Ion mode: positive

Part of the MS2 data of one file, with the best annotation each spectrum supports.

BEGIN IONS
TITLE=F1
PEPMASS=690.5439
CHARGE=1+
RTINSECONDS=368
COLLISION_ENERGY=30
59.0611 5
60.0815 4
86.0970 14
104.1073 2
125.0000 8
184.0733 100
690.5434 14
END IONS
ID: [M+H]+ of PC O-30:1, C38H76NO7P (rule-based lipid annotation).
Peak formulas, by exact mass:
86.0970 C5H12N+
125.0000 C2H6O4P+
184.0733 C5H15NO4P+
690.5434 C38H77NO7P+ (precursor)

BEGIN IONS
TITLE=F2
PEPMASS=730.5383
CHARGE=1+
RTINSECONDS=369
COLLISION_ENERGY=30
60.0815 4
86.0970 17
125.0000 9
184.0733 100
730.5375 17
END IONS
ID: PC 32:2, C40H76NO8P, [M+H]+; phosphatidylcholine by its class-specific fragments. Sum composition; the individual chains are not resolved.
Peak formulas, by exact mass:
86.0970 C5H12N+
125.0000 C2H6O4P+
184.0733 C5H15NO4P+
730.5375 C40H77NO8P+ (precursor)

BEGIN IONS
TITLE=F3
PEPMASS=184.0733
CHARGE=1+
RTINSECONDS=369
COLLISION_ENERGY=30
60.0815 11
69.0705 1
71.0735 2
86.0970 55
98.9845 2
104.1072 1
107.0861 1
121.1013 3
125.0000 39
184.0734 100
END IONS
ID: The ion is C5H15NO4P+. May be an in-source fragment. Confidence 1.00.
Peak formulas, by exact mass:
60.0815 C3H10N+
86.0970 C5H12N+ (H3PO4 lost)
125.0000 C2H6O4P+ (C3H9N lost)
184.0734 C5H15NO4P+ (precursor)

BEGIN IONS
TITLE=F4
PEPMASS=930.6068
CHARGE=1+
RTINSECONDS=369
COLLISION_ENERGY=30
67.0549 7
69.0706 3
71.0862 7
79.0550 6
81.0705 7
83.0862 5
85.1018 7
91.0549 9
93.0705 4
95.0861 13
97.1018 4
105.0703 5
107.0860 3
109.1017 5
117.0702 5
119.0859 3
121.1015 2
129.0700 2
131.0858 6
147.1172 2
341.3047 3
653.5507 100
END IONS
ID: Level 3: PI 40:5 | C49H85O13P | [M+NH4]+. Sum composition; the individual chains are not resolved.
Peak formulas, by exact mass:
67.0549 C5H7+
71.0862 C5H11+
79.0550 C6H7+
81.0705 C6H9+
83.0862 C6H11+
85.1018 C6H13+
91.0549 C7H7+
93.0705 C7H9+
95.0861 C7H11+
105.0703 C8H9+
109.1017 C8H13+
117.0702 C9H9+
131.0858 C10H11+

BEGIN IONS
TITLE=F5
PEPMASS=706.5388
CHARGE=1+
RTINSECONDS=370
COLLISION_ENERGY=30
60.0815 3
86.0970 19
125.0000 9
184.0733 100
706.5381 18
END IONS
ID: phosphatidylcholine; PC 30:0; C38H76NO8P; [M+H]+. Only the total of carbons and double bonds is known.
Peak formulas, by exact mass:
86.0970 C5H12N+
125.0000 C2H6O4P+
184.0733 C5H15NO4P+
706.5381 C38H77NO8P+ (precursor)

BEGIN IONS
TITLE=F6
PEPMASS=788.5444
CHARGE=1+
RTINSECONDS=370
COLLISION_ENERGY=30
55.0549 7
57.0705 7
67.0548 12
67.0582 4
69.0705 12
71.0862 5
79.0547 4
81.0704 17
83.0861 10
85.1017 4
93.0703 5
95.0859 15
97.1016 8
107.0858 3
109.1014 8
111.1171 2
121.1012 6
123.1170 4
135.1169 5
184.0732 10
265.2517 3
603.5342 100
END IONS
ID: Fragments are those of a phosphatidylserine. Mass fits PS 36:2, C42H78NO10P, as [M+H]+.
Peak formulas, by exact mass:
55.0549 C4H7+
57.0705 C4H9+
67.0548 C5H7+
69.0705 C5H9+
71.0862 C5H11+
81.0704 C6H9+
83.0861 C6H11+
93.0703 C7H9+
95.0859 C7H11+
97.1016 C7H13+
109.1014 C8H13+
121.1012 C9H13+
135.1169 C10H15+

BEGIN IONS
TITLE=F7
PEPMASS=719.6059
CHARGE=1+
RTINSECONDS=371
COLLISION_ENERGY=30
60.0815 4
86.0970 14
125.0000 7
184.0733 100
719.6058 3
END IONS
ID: Fragments are those of a sphingomyelin. Mass fits SM 35:0;O2, C40H83N2O6P, as [M+H]+. Only the total of carbons and double bonds is known.
Peak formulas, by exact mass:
86.0970 C5H12N+
125.0000 C2H6O4P+
184.0733 C5H15NO4P+
719.6058 C40H84N2O6P+ (precursor)

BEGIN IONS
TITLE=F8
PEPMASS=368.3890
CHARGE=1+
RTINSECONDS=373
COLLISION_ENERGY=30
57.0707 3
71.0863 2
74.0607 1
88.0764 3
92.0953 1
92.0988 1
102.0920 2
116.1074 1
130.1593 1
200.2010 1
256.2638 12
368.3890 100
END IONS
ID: The ion is C24H50NO+. Class: Fatty Acyls. Confidence 1.00.
Peak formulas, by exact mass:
57.0707 C4H9+
71.0863 C5H11+
74.0607 C3H8NO+
88.0764 C4H10NO+
102.0920 C5H12NO+
116.1074 C6H14NO+
130.1593 C8H20N+
200.2010 C12H26NO+
256.2638 C16H34NO+
368.3890 C24H50NO+ (precursor)

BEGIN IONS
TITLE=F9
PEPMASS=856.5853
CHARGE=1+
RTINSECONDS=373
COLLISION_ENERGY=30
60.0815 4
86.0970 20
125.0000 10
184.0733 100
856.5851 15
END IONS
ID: [M+H]+ of PC 42:9, C50H82NO8P (rule-based lipid annotation).
Peak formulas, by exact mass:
60.0815 C3H10N+
86.0970 C5H12N+
125.0000 C2H6O4P+
184.0733 C5H15NO4P+
856.5851 C50H83NO8P+ (precursor)

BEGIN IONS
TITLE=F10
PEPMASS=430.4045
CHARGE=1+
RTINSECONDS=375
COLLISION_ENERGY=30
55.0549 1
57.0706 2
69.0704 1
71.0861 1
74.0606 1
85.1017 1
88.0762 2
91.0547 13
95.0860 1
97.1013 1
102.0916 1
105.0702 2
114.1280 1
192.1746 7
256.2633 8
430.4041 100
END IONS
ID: C29H52NO+; most likely C29H51NO as [M+H]+. No structure assigned. Confidence 0.99.
Peak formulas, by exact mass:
55.0549 C4H7+
57.0706 C4H9+
69.0704 C5H9+
71.0861 C5H11+
74.0606 C3H8NO+
85.1017 C6H13+
88.0762 C4H10NO+
91.0547 C7H7+
95.0860 C7H11+
97.1013 C7H13+
102.0916 C5H12NO+
105.0702 C8H9+
114.1280 C7H16N+
192.1746 C13H22N+
430.4041 C29H52NO+ (precursor)

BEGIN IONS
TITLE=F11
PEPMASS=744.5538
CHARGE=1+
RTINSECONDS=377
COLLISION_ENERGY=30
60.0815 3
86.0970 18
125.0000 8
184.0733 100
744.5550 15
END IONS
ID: The ion is C41H79NO8P+. Confidence 0.99.
Peak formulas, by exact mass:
86.0970 C5H12N+
125.0000 C2H6O4P+
184.0733 C5H15NO4P+
744.5550 C41H79NO8P+ (precursor)

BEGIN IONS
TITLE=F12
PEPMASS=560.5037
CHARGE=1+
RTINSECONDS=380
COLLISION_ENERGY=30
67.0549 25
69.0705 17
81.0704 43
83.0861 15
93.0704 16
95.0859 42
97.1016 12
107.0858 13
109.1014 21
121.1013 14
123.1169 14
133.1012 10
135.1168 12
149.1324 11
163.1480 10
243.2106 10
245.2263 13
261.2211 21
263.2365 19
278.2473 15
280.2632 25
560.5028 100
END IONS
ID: The ion is C36H66NO3+. Confidence 0.94.
Peak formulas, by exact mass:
67.0549 C5H7+
69.0705 C5H9+
81.0704 C6H9+
83.0861 C6H11+
93.0704 C7H9+
95.0859 C7H11+
97.1016 C7H13+
107.0858 C8H11+
109.1014 C8H13+
121.1013 C9H13+
123.1169 C9H15+
133.1012 C10H13+
135.1168 C10H15+
149.1324 C11H17+
163.1480 C12H19+
245.2263 C18H29+
560.5028 C36H66NO3+ (precursor)
Candidates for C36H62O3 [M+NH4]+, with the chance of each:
CCC=CCC=CCC=CCCCCCCCC(=O)OC(=O)CCCCCCCC=CCCCCCCCC (0.19)
none of these (0.81)

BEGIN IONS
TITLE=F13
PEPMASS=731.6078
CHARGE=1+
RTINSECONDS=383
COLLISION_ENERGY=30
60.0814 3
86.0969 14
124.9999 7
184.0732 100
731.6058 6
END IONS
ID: Level 3: SM 36:1;O2 | C41H83N2O6P | [M+H]+. Only the total of carbons and double bonds is known.
Peak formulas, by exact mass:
86.0969 C5H12N+
124.9999 C2H6O4P+
184.0732 C5H15NO4P+
731.6058 C41H84N2O6P+ (precursor)

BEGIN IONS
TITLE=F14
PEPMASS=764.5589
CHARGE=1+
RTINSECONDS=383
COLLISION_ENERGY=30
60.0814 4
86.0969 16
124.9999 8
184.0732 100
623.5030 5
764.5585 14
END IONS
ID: Level 3: PC O-36:6 | C44H78NO7P | [M+H]+.
Peak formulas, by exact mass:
86.0969 C5H12N+
124.9999 C2H6O4P+
184.0732 C5H15NO4P+
623.5030 C34H72O7P+
764.5585 C44H79NO7P+ (precursor)

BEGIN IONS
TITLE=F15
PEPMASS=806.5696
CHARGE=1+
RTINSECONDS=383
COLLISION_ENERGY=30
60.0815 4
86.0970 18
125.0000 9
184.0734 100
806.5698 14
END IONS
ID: phosphatidylcholine; PC 38:6; C46H80NO8P; [M+H]+. Sum composition; the individual chains are not resolved.
Peak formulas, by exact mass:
60.0815 C3H10N+
86.0970 C5H12N+
125.0000 C2H6O4P+
184.0734 C5H15NO4P+
806.5698 C46H81NO8P+ (precursor)

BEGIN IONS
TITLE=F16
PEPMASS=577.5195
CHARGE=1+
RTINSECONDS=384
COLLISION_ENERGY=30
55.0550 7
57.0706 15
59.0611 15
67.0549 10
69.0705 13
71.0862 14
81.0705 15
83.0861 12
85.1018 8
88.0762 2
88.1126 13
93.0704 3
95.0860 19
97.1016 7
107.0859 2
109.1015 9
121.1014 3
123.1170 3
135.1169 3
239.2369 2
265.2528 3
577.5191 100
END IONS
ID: Tentative composition C37H69O4+.
Peak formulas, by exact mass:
55.0550 C4H7+
57.0706 C4H9+
67.0549 C5H7+
69.0705 C5H9+
71.0862 C5H11+
81.0705 C6H9+
83.0861 C6H11+
85.1018 C6H13+
93.0704 C7H9+
95.0860 C7H11+
97.1016 C7H13+
107.0859 C8H11+
109.1015 C8H13+
121.1014 C9H13+
123.1170 C9H15+
135.1169 C10H15+
239.2369 C16H31O+
265.2528 C18H33O+
577.5191 C37H69O4+ (precursor)

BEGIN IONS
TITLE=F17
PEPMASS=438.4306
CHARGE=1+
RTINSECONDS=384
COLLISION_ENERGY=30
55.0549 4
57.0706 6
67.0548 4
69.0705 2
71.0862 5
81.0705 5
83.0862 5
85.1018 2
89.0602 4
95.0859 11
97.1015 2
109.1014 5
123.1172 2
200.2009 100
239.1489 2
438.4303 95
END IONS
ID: The ion is C28H56NO2+. Confidence 0.93.
Peak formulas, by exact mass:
57.0706 C4H9+
71.0862 C5H11+
81.0705 C6H9+
83.0862 C6H11+
95.0859 C7H11+
109.1014 C8H13+
200.2009 C12H26NO+
438.4303 C28H56NO2+ (precursor)

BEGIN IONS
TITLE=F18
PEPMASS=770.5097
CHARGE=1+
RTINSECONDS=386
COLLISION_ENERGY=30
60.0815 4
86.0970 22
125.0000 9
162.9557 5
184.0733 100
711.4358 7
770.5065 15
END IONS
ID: The ion is C43H74NNaO7P+. Class: Glycerophospholipids. This ion alone may not settle the call. Confidence 0.95.
Peak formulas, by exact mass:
86.0970 C5H12N+
770.5065 C43H74NNaO7P+ (precursor)

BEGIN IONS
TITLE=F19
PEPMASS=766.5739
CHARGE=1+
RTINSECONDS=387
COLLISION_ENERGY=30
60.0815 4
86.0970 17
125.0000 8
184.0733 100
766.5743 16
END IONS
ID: ether phosphatidylcholine; PC O-36:5; C44H80NO7P; [M+H]+. Only the total of carbons and double bonds is known.
Peak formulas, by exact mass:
86.0970 C5H12N+
125.0000 C2H6O4P+
184.0733 C5H15NO4P+
766.5743 C44H81NO7P+ (precursor)

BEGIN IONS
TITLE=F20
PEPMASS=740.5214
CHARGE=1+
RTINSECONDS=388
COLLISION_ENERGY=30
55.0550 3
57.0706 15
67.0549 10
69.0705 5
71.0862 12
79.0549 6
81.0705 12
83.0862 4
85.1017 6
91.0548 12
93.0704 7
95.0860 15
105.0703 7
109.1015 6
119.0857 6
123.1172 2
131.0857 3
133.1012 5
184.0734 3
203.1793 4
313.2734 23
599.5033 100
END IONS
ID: PE 36:4, C41H74NO8P, [M+H]+; phosphatidylethanolamine by its class-specific fragments.
Peak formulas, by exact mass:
57.0706 C4H9+
67.0549 C5H7+
69.0705 C5H9+
71.0862 C5H11+
79.0549 C6H7+
81.0705 C6H9+
83.0862 C6H11+
85.1017 C6H13+
91.0548 C7H7+
93.0704 C7H9+
95.0860 C7H11+
105.0703 C8H9+
109.1015 C8H13+
119.0857 C9H11+
133.1012 C10H13+
203.1793 C15H23+

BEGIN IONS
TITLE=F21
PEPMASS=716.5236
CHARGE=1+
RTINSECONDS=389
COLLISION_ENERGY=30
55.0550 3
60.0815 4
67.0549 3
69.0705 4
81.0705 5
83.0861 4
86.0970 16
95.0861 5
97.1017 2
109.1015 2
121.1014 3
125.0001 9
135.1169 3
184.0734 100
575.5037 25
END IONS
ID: The ion is C39H75NO8P+. Confidence 0.99.
Peak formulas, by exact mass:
81.0705 C6H9+
83.0861 C6H11+
86.0970 C5H12N+
95.0861 C7H11+
125.0001 C2H6O4P+
184.0734 C5H15NO4P+
575.5037 C37H67O4+

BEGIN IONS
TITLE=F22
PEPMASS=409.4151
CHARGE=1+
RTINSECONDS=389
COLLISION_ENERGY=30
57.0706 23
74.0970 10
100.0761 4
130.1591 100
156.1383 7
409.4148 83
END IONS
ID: The ion is C26H53N2O+. This ion alone may not settle the call. Confidence 0.96.
Peak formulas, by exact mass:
57.0706 C4H9+
74.0970 C4H12N+
100.0761 C5H10NO+
130.1591 C8H20N+
156.1383 C9H18NO+
409.4148 C26H53N2O+ (precursor)

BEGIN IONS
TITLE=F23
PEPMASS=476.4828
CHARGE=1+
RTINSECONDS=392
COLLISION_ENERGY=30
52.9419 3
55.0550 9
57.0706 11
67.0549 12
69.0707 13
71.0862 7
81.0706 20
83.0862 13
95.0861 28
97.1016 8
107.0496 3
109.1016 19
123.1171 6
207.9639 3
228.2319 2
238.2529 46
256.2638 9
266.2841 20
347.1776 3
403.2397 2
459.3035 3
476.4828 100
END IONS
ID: The ion is C32H62NO+. Confidence 0.94.
Peak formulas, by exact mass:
55.0550 C4H7+
57.0706 C4H9+
67.0549 C5H7+
69.0707 C5H9+
71.0862 C5H11+
81.0706 C6H9+
83.0862 C6H11+
95.0861 C7H11+
97.1016 C7H13+
107.0496 C7H7O+
109.1016 C8H13+
123.1171 C9H15+
238.2529 C16H32N+
256.2638 C16H34NO+
476.4828 C32H62NO+ (precursor)

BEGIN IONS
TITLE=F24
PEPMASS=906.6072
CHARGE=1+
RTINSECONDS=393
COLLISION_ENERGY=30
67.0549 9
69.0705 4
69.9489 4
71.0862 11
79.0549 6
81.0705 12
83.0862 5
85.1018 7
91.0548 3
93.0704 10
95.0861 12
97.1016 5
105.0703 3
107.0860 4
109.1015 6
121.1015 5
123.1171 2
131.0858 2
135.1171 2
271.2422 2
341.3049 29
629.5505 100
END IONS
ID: Fragments are those of a phosphatidylinositol. Mass fits PI 38:3, C47H85O13P, as [M+NH4]+.
Peak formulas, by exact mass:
67.0549 C5H7+
69.0705 C5H9+
71.0862 C5H11+
79.0549 C6H7+
81.0705 C6H9+
83.0862 C6H11+
85.1018 C6H13+
93.0704 C7H9+
95.0861 C7H11+
97.1016 C7H13+
107.0860 C8H11+
109.1015 C8H13+
121.1015 C9H13+
629.5505 C41H73O4+

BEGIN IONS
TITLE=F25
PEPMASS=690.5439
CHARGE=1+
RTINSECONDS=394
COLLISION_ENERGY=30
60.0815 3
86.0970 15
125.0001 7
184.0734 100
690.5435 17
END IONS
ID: The ion is C38H77NO7P+. Confidence 0.99.
Peak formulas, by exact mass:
86.0970 C5H12N+
125.0001 C2H6O4P+
184.0734 C5H15NO4P+
690.5435 C38H77NO7P+ (precursor)
